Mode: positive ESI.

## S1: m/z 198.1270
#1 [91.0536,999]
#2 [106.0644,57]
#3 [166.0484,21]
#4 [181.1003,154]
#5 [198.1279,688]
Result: The ion is C14H16N+. Likely class: Benzene and substituted derivatives. Retention time: 3.9 min.
Peak assignments: 198.1279 C14H16N+ precursor | 181.1003 C14H13+ (loss of NH3) | 106.0644 C7H8N+ (loss of C7H8) | 91.0536 C7H7+

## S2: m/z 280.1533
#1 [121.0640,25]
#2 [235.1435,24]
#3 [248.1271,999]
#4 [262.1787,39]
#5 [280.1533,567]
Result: The ion is C15H22NO4+. Retention time: 3.9 min.
Peak assignments: 280.1533 C15H22NO4+ precursor | 248.1271 C14H18NO3+ (loss of CH4O)

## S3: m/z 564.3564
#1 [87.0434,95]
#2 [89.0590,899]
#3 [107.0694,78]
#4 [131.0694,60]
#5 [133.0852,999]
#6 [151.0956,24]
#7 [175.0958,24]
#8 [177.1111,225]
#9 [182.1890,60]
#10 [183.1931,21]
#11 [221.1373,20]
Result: Tentative: dodecaethylene glycol (C24H50O13, [M+NH4]+), OCCOCCOCCOCCOCCOCCOCCOCCOCCOCCOCCOCCO, or a close isomer. Belongs to Organooxygen compounds. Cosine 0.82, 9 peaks. Retention time: 4.0 min.
Peak assignments: 221.1373 C10H21O5+ | 177.1111 C8H17O4+ | 175.0958 C8H15O4+ | 133.0852 C6H13O3+ | 131.0694 C6H11O3+ | 89.0590 C4H9O2+ | 87.0434 C4H7O2+

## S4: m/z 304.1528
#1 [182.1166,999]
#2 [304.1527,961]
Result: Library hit: Cocaine; C17H21NO4; [M+H]+; COC(=O)C1C(OC(=O)c2ccccc2)CC2CCC1N2C. (Benzene and substituted derivatives). Retention time: 4.1 min.
Peak assignments: 304.1527 C17H22NO4+ precursor | 182.1166 C10H16NO2+ (piece *C1CC2CCC(C1C(=O)OC)N2C)

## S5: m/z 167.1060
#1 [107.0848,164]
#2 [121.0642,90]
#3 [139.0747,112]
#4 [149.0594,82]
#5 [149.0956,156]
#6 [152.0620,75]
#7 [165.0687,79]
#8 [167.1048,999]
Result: Likely formula C10H14O2 ([M+H]+, ion C10H15O2+). Retention time: 4.0 min.
Peak assignments: 167.1048 C10H15O2+ precursor | 149.0956 C10H13O+ (loss of H2O) | 139.0747 C8H11O2+ (loss of C2H4) | 121.0642 C8H9O+ (loss of C2H6O) | 107.0848 C8H11+ (loss of C2H4O2)
Structure candidates for C10H14O2 [M+H]+, most likely first: Camphorquinone, CC12CCC(C(=O)C1=O)C2(C)C 0.04 | Oxocamphor, CC1(C)C2CCC1(C=O)C(=O)C2 0.04 | C=C(C)C1CC(=O)C2(C)OC2C1 0.04 | 6a-hydroxy-3,6-dimethyl-1,3,3a,4-tetrahydropentalen-2-one, CC1=CCC2C(C)C(=O)CC12O 0.03 | other 0.85

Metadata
Source given for the study: environmental samples
Acquired on: LTQ Orbitrap Elite
Sample metadata: material: sea spray aerosol on filter
Data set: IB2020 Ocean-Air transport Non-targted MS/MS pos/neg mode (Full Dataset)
